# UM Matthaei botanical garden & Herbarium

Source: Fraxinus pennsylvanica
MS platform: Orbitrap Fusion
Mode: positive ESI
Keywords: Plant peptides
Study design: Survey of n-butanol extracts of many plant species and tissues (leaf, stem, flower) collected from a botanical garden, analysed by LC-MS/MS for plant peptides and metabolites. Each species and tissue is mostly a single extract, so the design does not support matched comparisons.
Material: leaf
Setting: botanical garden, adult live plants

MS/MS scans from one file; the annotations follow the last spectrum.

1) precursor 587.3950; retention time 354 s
strong, >15%: 85.0288 [C4H5O2+],95.0858 [C7H11+],99.0808 [C6H11O+],107.0858 [C8H11+],119.0855 [C9H11+],135.1168 [C10H15+],147.1167 [C11H15+],159.1167 [C12H15+],161.1314 [C12H17+],173.1323 [C13H17+],175.1485 [C13H19+],187.1476 [C14H19+],189.1636 [C14H21+],191.1793 [C14H23+],199.1478 [C15H19+],201.1632 [C15H21+],213.1637 [C16H21+],227.1785 [C17H23+],267.2101 [C20H27+],271.2061 [C19H27O+],335.2728 [C25H35+],353.2851 [C25H37O+],407.3304 [C29H43O+],425.3394 [C29H45O2+],515.3342 [C31H47O6+ loss of C4H8O],587.3920 [precursor]
weak, <15%: 93.0702 [C7H9+],133.1009 [C10H13+],157.1012 [C12H13+],171.1163 [C13H15+],183.1165 [C14H15+],185.1325 [C14H17+],211.1479 [C16H19+],241.1942 [C18H25+],253.1945 [C19H25+],389.3205 [C29H41+]
2) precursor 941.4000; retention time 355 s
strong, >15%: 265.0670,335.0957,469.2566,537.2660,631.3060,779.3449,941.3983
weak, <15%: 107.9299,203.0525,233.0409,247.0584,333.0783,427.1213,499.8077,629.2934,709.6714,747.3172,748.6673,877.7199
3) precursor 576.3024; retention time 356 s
strong, >15%: 81.0704 [C6H9+],123.1168 [C9H15+],127.0385 [C6H7O3+],151.1114 [C10H15O+],169.1220 [C10H17O2+],187.1328 [C10H19O3+],211.0963 [C11H15O4+],295.1550 [C16H23O5+],331.1750 [C16H27O7+]
weak, <15%: 54.0100,76.9705,95.0857 [C7H11+],109.0285 [C6H5O2+],133.0645 [C9H9O+],141.1271 [C9H17O+],151.0752 [C9H11O2+],169.0857 [C9H13O3+],179.0703 [C10H11O3+],181.0863 [C10H13O3+],193.0861 [C11H13O3+],229.1067 [C11H17O5+],249.1479 [C15H21O3+],275.1999 [C18H27O2+],313.1648 [C16H25O6+],516.8736
4) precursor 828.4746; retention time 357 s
strong, >15%: 85.0288 [C4H5O2+],145.0494 [C6H9O4+],405.3146 [C29H41O+],423.3240 [C29H43O2+],441.3357 [C29H45O3+],451.3201 [C30H43O3+],469.3313 [C30H45O4+]
weak, <15%: 95.0857,97.0287 [C5H5O2+],99.0803 [C6H11O+],107.0857,127.0390 [C6H7O3+],133.1014,139.1117 [C9H15O+],147.1169 [C11H15+],159.1167,161.1322,163.0600 [C6H11O5+],173.1322,175.1470,187.1476 [C14H19+],201.1634 [C15H21+],205.1585,253.1934,283.2048,301.2166,329.2090,351.2669 [C25H35O+],365.2810,387.3033,393.3150 [C28H41O+],411.2868,433.3111 [C30H41O2+],439.3195 [C29H43O3+],457.3298,487.3390
5) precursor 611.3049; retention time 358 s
strong, >15%: 345.2393 [C20H34NaO3+],347.2549 [C20H36NaO3+],363.2500 [C20H36NaO4+],567.3135 [C28H48NaO10+ loss of CO2],611.3026 [precursor]
weak, <15%: 105.8522,132.1626,134.8220,169.1004 [C13H13+],176.8250,289.0530 [C9H14NaO9+],303.0493 [C15H11O7+]
6) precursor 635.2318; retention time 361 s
strong, >15%: 441.1516 [C22H26NaO8+],473.1776 [C23H30NaO9+],635.2298 [precursor]
weak, <15%: 153.0544,203.0522 [C6H12NaO6+],231.0983,233.0416 [C10H10NaO5+],247.0576,249.0731,265.0677 [C11H14NaO6+],399.1456,427.1186,455.1670 [C23H28NaO8+],457.1826 [C23H30NaO8+]
7) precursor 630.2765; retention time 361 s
strong, >15%: 151.0388 [C8H7O3+],153.0545 [C8H9O3+],165.0545 [C9H9O3+],193.0493 [C10H9O4+],225.0754 [C11H13O5+]
weak, <15%: 95.0495,123.0440 [C7H7O2+],135.0440,137.0594,175.0385,183.0650 [C9H11O4+],207.0650 [C11H11O4+],211.0598 [C10H11O5+],243.0861 [C11H15O6+],285.0752 [C16H13O5+],299.0912,309.0768,317.1020 [C17H17O6+],327.0847,345.0954,359.1119,377.1216
8) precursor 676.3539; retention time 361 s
strong, >15%: 85.0289 [C4H5O2+],97.0287 [C5H5O2+],127.0390 [C6H7O3+],145.0494 [C6H9O4+],163.0600 [C6H11O5+],271.2056 [C19H27O+],289.2159 [C19H29O2+],299.2000 [C20H27O2+],317.2111 [C20H29O3+],335.2201 [C20H31O4+]
weak, <15%: 61.0292,69.0342 [C4H5O+],73.0289,91.0393 [C3H7O3+],95.0861,109.0286 [C6H5O2+],109.1018 [C8H13+],123.1175,144.0651,163.1673,166.1109,180.0880,191.1425 [C13H19O+],193.1215 [C12H17O2+],207.1374 [C13H19O2+],209.7597,219.1392,237.1483 [C14H21O3+],243.2100 [C18H27+],253.1941 [C19H25+],313.0101,326.6953,326.7349,365.7745,479.2631 [C26H39O8+],629.7241
9) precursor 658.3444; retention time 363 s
strong, >15%: 85.0289 [C4H5O2+],97.0287 [C5H5O2+],127.0390 [C6H7O3+],145.0494 [C6H9O4+],149.0960 [C10H13O+],163.0599 [C6H11O5+],189.1272 [C13H17O+],271.2052 [C19H27O+],299.2002 [C20H27O2+],317.2107 [C20H29O3+]
weak, <15%: 57.0343,61.0291,69.0341 [C4H5O+],71.0498,73.0291,81.0341,87.0447,91.0394 [C3H7O3+],99.0445 [C5H7O2+],109.0286 [C6H5O2+],115.0391,144.0652,162.0763,163.1119,175.1117,180.0859,201.1270,255.1745,289.0913,301.1797 [C19H25O3+],324.1300,325.1126
10) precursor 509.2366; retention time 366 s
strong, >15%: 447.2346 [C23H36NaO7+ loss of CH2O3],465.2456 [C23H38NaO8+ loss of CO2],491.2246 [C24H36NaO9+ loss of H2O],509.2350 [precursor]
weak, <15%: 55.0620,92.1007,199.1570,243.0477,245.0611,261.1824 [C15H26NaO2+],271.0413,287.0362 [C9H12NaO9+],289.0523 [C9H14NaO9+],405.2232 [C21H34NaO6+],423.2343 [C21H36NaO7+ loss of C3H2O3],435.1634
11) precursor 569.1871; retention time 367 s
strong, >15%: 151.0389 [C8H7O3+],165.0545 [C9H9O3+]
weak, <15%: 95.0491,123.0440,137.0599,153.0546,153.1880,167.0697,183.0647,193.0495 [C10H9O4+],207.0649,211.0598,225.0758 [C11H13O5+],334.7896,334.8251,334.8618,511.4947
12) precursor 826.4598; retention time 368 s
strong, >15%: 439.3202 [C29H43O3+]
weak, <15%: 85.0289 [C4H5O2+],91.0390,97.0288,109.0285,127.0388 [C6H7O3+],135.1168,145.0494 [C6H9O4+],163.0600,299.2001 [C20H27O2+],367.2622 [C25H35O2+],403.2976,421.3089 [C29H41O2+],467.3156,485.3266
13) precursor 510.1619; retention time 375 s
strong, >15%: 85.0288 [C4H5O2+],91.0546 [C7H7+],97.0287 [C5H5O2+],105.0186 [C3H5O4+],109.0287 [C6H5O2+],127.0389 [C6H7O3+],145.0495 [C6H9O4+],159.0286 [C6H7O5+]
weak, <15%: 55.0187,61.0458,69.0341 [C4H5O+],73.0293 [C3H5O2+],81.0339,99.0443 [C5H7O2+],129.0172,147.0284 [C5H7O5+],231.0497 [C9H11O7+],245.0806 [C14H13O4+],252.2312,286.2549
14) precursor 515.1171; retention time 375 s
strong, >15%: 363.0684 [C15H16NaO9+],407.0579 [C16H16NaO11+],515.1158 [precursor]
weak, <15%: 85.0288,159.0057 [C7H4NaO3+],227.0503,267.0629,271.0411,299.1196,321.0569,335.1397,471.1251 [C22H24NaO10+ loss of CO2]
15) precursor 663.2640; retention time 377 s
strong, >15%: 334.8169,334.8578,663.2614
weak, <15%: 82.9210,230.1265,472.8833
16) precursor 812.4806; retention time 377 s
strong, >15%: 85.0289 [C4H5O2+],145.0496 [C6H9O4+],357.2428 [C23H33O3+],407.3305 [C29H43O+],425.3406 [C29H45O2+],453.3358 [C30H45O3+]
weak, <15%: 95.0858,97.0287 [C5H5O2+],99.0807 [C6H11O+],109.0283,127.0392 [C6H7O3+],135.1179,147.1166,157.1015,163.0594 [C6H11O5+],173.1320 [C13H17+],179.1433 [C12H19O+],187.1480 [C14H19+],189.1634 [C14H21+],199.1478,201.1636 [C15H21+],213.1634 [C16H21+],215.1795 [C16H23+],227.1776,245.1905 [C17H25O+],253.1958,267.2108 [C20H27+],269.1892,271.2062 [C19H27O+],293.2269 [C22H29+],297.2208 [C21H29O+],311.2358 [C22H31O+],389.3196 [C29H41+],435.3251 [C30H43O2+],471.3453 [C30H47O4+],619.1740
17) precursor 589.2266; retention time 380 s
strong, >15%: 216.0754 [C11H13NaO3+•],233.0782 [C11H14NaO4+],379.1358 [C17H24NaO8+],427.1714 [C22H28NaO7+],589.2243 [precursor]
weak, <15%: 127.8341,132.9106,205.0474 [C9H10NaO4+],217.0833 [C11H14NaO3+],320.8784,353.0307,365.1205 [C16H22NaO8+],367.0990 [C15H20NaO9+],375.3112,381.1155 [C16H22NaO9+],395.1313 [C17H24NaO9+],402.9486,408.4507,559.2149 [C27H36NaO11+ loss of CH2O]
18) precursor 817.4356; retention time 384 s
strong, >15%: 347.0945 [C12H20NaO10+],493.3272 [C30H46NaO4+],817.4336 [precursor]
weak, <15%: 75.9093,231.8356,246.7589,261.2213 [C18H29O+],313.2738 [C19H37O3+],335.2571 [C21H35O3+],617.1204

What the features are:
1 (587.3950): Ion formula C35H55O7+; adduct and structure open.
2 (941.4000): No annotation.
3 (576.3024): C27H46NO12+; most likely C27H42O12 as [M+NH4]+. No structure assigned.
4 (828.4746): C42H70NO15+; most likely C42H66O15 as [M+NH4]+. No structure assigned.
5 (611.3049): C29H48NaO12+; most likely C29H48O12 as [M+Na]+. No structure assigned. Likely class: Prenol lipids.
6 (635.2318): C29H40NaO14+; most likely C29H40O14 as [M+Na]+. No structure assigned. Likely class: Prenol lipids.
7 (630.2765): C29H44NO14+; most likely C29H40O14 as [M+NH4]+. No structure assigned. Likely class: Prenol lipids. Another ion of the same compound would help confirm this.
8 (676.3539): C32H54NO14+; most likely C32H50O14 as [M+NH4]+. No structure assigned.
9 (658.3444): C32H52NO13+; most likely C32H48O13 as [M+NH4]+. No structure assigned. Likely class: Prenol lipids.
10 (509.2366): C24H38NaO10+; most likely C24H38O10 as [M+Na]+. No structure assigned.
11 (569.1871): Ion formula C26H33O14+; adduct and structure open.
12 (826.4598): C42H68NO15+; most likely C42H64O15 as [M+NH4]+. No structure assigned.
13 (510.1619): C23H28NO12+; most likely C23H24O12 as [M+NH4]+. No structure assigned.
14 (515.1171): C23H24NaO12+; most likely C23H24O12 as [M+Na]+. No structure assigned.
15 (663.2640): No annotation.
16 (812.4806): C42H70NO14+; most likely C42H66O14 as [M+NH4]+. No structure assigned.
17 (589.2266): C28H38NaO12+; most likely C28H38O12 as [M+Na]+. No structure assigned.
18 (817.4356): C42H66NaO14+; most likely C42H66O14 as [M+Na]+. No structure assigned.
